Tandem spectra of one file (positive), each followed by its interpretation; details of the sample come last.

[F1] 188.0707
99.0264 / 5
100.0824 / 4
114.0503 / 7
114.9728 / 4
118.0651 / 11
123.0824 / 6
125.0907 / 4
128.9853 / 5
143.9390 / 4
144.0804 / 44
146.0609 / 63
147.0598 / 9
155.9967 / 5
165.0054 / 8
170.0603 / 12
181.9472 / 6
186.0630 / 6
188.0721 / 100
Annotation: Ion formula C11H10NO2+; adduct and structure open. Confidence 0.99. Retention time: 0.9 min.

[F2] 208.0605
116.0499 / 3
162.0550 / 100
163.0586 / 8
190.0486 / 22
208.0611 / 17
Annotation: Likely formula C10H9NO4 ([M+H]+, ion C10H10NO4+). Confidence 0.98. Retention time: 1.5 min.
Structure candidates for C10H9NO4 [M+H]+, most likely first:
2-(6-hydroxy-2-oxo-1,3-dihydroindol-3-yl)acetic acid, O=C(O)CC1C(=O)Nc2cc(O)ccc21, p=8%
2-(7-hydroxy-2-oxo-1,3-dihydroindol-3-yl)acetic acid, O=C(O)CC1C(=O)Nc2c(O)cccc21, p=7%
2-(5-hydroxy-2-oxo-1,3-dihydroindol-3-yl)acetic acid, O=C(O)CC1C(=O)Nc2ccc(O)cc21 (in silico), p=5%
something else, p=80%

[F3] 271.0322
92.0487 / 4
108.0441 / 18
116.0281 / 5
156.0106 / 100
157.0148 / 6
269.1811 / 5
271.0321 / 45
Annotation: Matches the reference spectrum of sulfamethizole. Formula C9H10N4O2S2, ion [M+H]+, structure Cc1nnc(NS(=O)(=O)c2ccc(N)cc2)s1. Compound class: Benzene and substituted derivatives. Retention time: 2.2 min.

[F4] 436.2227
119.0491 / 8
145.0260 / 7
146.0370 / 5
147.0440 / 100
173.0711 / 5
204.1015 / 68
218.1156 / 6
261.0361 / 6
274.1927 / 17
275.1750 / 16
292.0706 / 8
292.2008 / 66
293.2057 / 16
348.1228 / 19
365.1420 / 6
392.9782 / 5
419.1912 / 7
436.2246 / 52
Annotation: Ion formula C25H30N3O4+; adduct and structure open. Confidence 0.96. Retention time: 2.8 min.

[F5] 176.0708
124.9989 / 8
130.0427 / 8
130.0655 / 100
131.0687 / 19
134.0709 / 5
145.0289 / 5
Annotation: Likely formula C10H9NO2 ([M+H]+, ion C10H10NO2+). Confidence 0.99. Retention time: 2.9 min.
Structure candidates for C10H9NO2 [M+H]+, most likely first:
Indole-3-acetic acid, O=C(O)Cc1c[nH]c2ccccc12, p=15%
something else, p=85%

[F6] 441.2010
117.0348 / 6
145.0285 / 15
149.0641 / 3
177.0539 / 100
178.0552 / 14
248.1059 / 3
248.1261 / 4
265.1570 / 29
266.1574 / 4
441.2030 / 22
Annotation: [M+H]+ of C24H28N2O6. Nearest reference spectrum Diferuloyl putrescine, N(CCCCNC(=O)C=Cc1ccc(O)c(OC)c1)C(=O)C=Cc1ccc(O)c(OC)c1; the fit is partial, so an isomer is as likely. (Benzenoids > Phenols). Retention time: 3.4 min.

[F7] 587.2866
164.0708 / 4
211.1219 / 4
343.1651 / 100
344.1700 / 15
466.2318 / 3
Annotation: Likely formula C33H38N4O6 ([M+H]+, ion C33H39N4O6+). Likely class: Tetrapyrroles and derivatives. Confidence 0.98. Retention time: 3.6 min.
Structure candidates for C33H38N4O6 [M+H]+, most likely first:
C=CC1=C(C)C(Cc2[nH]c(C=C3N=C(CC4NC(=O)C(C)=C4C=C)C(C)=C3CCC(=O)O)c(CCC(=O)O)c2C)NC1=O (in silico), p=13%
something else, p=87%

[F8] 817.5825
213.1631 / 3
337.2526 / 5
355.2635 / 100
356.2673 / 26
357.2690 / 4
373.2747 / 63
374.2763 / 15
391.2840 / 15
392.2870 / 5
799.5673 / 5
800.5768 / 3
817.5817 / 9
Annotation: Ion formula C48H81O10+; adduct and structure open. Likely class: Steroids and steroid derivatives. Confidence 1.00. Retention time: 3.9 min.
Structure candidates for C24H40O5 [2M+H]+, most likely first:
cholic acid, CC(CCC(=O)O)C1CCC2C3C(O)CC4CC(O)CCC4(C)C3CC(O)C12C, p=30%
something else, p=70%

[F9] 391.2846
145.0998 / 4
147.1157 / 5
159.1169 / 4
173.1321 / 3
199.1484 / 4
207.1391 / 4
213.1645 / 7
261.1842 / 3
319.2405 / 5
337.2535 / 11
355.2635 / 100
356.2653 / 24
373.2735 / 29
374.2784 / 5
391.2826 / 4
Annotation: Ion formula C24H39O4+; adduct and structure open. Likely class: Steroids and steroid derivatives. Confidence 1.00. Possibly an in-source product of F8. Retention time: 3.9 min.

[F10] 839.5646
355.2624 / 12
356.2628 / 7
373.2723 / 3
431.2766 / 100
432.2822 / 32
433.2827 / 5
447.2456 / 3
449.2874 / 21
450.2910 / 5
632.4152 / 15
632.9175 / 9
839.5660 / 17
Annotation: Ion formula C48H80NaO10+; adduct and structure open. Likely class: Steroids and steroid derivatives. Confidence 1.00. Retention time: 3.9 min.

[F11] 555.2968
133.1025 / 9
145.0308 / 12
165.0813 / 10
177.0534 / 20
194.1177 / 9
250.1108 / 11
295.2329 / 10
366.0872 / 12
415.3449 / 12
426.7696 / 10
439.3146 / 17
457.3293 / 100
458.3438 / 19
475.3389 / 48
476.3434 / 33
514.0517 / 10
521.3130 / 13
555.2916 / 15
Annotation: Ion formula C27H48NaO8S+; adduct and structure open. Likely class: Steroids and steroid derivatives. Confidence 0.94. Retention time: 4.1 min.

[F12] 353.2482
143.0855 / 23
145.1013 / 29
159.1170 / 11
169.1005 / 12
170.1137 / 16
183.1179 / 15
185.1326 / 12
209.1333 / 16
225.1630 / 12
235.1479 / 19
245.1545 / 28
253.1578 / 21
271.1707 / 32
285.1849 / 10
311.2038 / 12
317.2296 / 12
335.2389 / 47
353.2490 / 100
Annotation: Ion formula C24H33O2+; adduct and structure open. Likely class: Steroids and steroid derivatives. Possibly formed in the source. Confidence 1.00. Retention time: 4.2 min.

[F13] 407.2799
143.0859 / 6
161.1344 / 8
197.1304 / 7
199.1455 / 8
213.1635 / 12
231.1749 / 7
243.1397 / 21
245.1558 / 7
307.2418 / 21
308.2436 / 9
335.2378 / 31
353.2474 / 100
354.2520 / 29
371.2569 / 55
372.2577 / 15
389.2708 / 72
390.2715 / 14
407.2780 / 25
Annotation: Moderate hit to 3-alpha-7-beta-12-keto, CC(CCC(=O)O)C1CCC2C3C(O)CC4CC(O)CCC4(C)C3CC(=O)C12C; C24H38O5 as [M+H]+. The formula is firmer than the structure. Belongs to Lipids and lipid-like molecules / Steroids and steroid derivatives. Retention time: 4.3 min.

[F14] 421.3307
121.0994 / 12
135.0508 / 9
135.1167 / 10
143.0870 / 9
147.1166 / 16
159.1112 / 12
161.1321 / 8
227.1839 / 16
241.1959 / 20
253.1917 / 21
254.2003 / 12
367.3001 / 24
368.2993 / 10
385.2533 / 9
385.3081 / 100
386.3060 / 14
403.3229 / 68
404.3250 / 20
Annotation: Ion formula C26H45O4+; adduct and structure open. Likely class: Steroids and steroid derivatives. Confidence 1.00. Retention time: 4.5 min.
Structure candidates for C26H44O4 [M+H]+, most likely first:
Obeticholic acid, CCC1C(O)C2C3CCC(C(C)CCC(=O)O)C3(C)CCC2C2(C)CCC(O)CC12, p=10%
CCOC(=O)CCC(C)C1CCC2C3CCC4CC(O)CCC4(C)C3CC(O)C12C, p=10%
COC(=O)CCC(C)C1CCC2C3C(CCC12C)C1(C)CCC(O)CC1CC3(C)O, p=6%
CCC1(O)CC2CC(O)CCC2(C)C2CCC3(C)C(C(C)CCC(=O)O)CCC3C21, p=6%
CCOC(=O)CCC(C)C1CCC2C3C(O)CC4CC(O)CCC4(C)C3CCC12C, p=4%
something else, p=64%

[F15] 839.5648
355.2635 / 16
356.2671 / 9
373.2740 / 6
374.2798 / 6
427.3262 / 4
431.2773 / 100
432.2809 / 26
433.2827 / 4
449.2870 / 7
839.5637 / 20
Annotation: Ion formula C48H80NaO10+; adduct and structure open. Likely class: Steroids and steroid derivatives. Confidence 1.00. Retention time: 4.5 min.

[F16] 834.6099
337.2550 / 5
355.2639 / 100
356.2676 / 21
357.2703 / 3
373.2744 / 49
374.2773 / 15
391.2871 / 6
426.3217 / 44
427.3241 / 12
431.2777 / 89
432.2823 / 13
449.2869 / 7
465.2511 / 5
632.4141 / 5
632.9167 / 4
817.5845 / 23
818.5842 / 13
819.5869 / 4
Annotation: Ion formula C48H84NO10+; adduct and structure open. Likely class: Steroids and steroid derivatives. Confidence 0.97. Retention time: 4.5 min.

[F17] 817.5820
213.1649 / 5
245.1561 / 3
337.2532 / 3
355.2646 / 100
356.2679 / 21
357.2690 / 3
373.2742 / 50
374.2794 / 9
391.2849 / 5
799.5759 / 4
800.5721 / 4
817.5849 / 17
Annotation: Ion formula C48H81O10+; adduct and structure open. Likely class: Steroids and steroid derivatives. Confidence 1.00. Retention time: 4.6 min.

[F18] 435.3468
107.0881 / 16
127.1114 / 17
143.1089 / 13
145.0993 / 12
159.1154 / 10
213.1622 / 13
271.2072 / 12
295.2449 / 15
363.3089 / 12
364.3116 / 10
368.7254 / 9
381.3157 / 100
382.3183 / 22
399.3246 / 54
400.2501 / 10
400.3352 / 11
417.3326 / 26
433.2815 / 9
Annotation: Ion formula C27H47O4+; adduct and structure open. Likely class: Steroids and steroid derivatives. Confidence 0.98. Retention time: 4.6 min.

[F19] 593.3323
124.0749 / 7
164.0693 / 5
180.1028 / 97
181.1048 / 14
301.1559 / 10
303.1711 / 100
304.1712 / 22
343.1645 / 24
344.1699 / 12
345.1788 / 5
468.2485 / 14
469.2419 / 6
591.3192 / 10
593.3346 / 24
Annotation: Likely formula C33H44N4O6 ([M+H]+, ion C33H45N4O6+). Likely class: Tetrapyrroles and derivatives. Confidence 0.98. Retention time: 4.7 min.
Structure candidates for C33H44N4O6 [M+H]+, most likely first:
Urobilinogen, CCC1=C(C)C(Cc2[nH]c(Cc3[nH]c(CC4NC(=O)C(C)=C4CC)c(C)c3CCC(=O)O)c(CCC(=O)O)c2C)NC1=O, p=47%
CCC1=C(C)C(Cc2[nH]c(Cc3[nH]c(CC4NC(=O)C(CC)=C4C)c(C)c3CCC(=O)O)c(CCC(=O)O)c2C)NC1=O, p=14%
something else, p=39%

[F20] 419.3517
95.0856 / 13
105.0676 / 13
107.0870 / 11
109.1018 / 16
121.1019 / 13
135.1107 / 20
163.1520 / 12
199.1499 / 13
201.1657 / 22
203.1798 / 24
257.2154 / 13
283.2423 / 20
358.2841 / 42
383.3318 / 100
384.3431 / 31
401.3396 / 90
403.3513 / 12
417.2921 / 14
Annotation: Ion formula C27H47O3+; adduct and structure open. Confidence 0.98. Retention time: 5.2 min.

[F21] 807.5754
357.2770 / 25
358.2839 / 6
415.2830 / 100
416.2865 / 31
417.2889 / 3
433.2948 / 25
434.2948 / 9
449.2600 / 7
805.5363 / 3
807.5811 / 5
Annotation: Ion formula C48H80NaO8+; adduct and structure open. Likely class: Steroids and steroid derivatives. Confidence 1.00. Retention time: 5.2 min.

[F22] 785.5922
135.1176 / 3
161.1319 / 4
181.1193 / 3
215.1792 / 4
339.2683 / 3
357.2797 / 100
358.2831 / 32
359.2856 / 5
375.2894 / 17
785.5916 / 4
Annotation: Ion formula C48H81O8+; adduct and structure open. Likely class: Steroids and steroid derivatives. Confidence 1.00. Retention time: 5.2 min.

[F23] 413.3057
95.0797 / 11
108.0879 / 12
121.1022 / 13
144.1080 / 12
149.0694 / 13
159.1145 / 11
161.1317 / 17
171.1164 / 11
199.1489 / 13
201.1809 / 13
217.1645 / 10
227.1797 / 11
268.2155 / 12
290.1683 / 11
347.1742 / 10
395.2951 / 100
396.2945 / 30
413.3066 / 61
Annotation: Ion formula C27H41O3+; adduct and structure open. Confidence 0.99. Retention time: 5.3 min.

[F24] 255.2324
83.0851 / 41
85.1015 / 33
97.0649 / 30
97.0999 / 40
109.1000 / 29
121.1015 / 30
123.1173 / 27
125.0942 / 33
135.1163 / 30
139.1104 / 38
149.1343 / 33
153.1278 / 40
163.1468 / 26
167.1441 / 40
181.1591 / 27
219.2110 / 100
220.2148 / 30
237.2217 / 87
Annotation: Ion formula C16H31O2+; adduct and structure open. Confidence 1.00. Retention time: 5.6 min.

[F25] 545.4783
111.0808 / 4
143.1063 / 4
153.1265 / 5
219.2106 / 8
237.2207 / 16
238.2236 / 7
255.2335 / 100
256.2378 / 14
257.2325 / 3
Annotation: Ion formula C32H65O6+; adduct and structure open. Confidence 0.99. Retention time: 5.7 min.

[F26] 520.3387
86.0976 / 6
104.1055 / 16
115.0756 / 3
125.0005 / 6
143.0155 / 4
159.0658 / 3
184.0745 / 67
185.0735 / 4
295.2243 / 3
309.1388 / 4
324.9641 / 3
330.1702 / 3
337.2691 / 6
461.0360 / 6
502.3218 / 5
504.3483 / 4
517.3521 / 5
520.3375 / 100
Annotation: Fragments are those of a lysophosphatidylcholine. Mass fits LPC 18:2, C26H50NO7P, as [M+H]+. Retention time: 5.8 min.

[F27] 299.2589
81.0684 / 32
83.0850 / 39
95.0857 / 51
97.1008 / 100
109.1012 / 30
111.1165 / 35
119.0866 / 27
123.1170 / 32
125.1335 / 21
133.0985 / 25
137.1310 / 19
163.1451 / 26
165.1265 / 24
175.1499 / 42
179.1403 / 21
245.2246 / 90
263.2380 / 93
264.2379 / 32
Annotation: Level 3: related to FA 18:2, with +H2O (+18.0106 Da). Ion formula C18H35O3+. Most simply water added: a hydrated form, or a less dehydrated ion of the same compound, position undetermined. Treat the relationship as a lead only. Retention time: 5.9 min.

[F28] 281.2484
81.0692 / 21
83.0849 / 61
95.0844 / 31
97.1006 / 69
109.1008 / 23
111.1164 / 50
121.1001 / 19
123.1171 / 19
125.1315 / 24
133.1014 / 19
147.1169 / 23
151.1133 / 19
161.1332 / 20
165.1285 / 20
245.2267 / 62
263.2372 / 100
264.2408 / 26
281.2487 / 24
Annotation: Ion formula C18H33O2+; adduct and structure open. Likely class: Fatty Acyls. Confidence 1.00. Retention time: 6.0 min.

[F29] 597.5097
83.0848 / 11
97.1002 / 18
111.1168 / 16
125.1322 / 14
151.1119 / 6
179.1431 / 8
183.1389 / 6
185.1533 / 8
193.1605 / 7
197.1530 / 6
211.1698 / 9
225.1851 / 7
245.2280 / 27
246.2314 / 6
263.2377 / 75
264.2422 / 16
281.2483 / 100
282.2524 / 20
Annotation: Ion formula C36H69O6+; adduct and structure open. Likely class: Fatty Acyls. Confidence 0.99. Retention time: 6.0 min.

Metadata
Species: Homo sapiens
Instrument: impact
Time: day 2
Method: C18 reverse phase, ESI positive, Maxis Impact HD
Clinical group: healthy
Material: feces
Extract: ethanol-water (9:1)
Data set: Malawi Legume Study
Keywords: Stool, metabolomics
Accession: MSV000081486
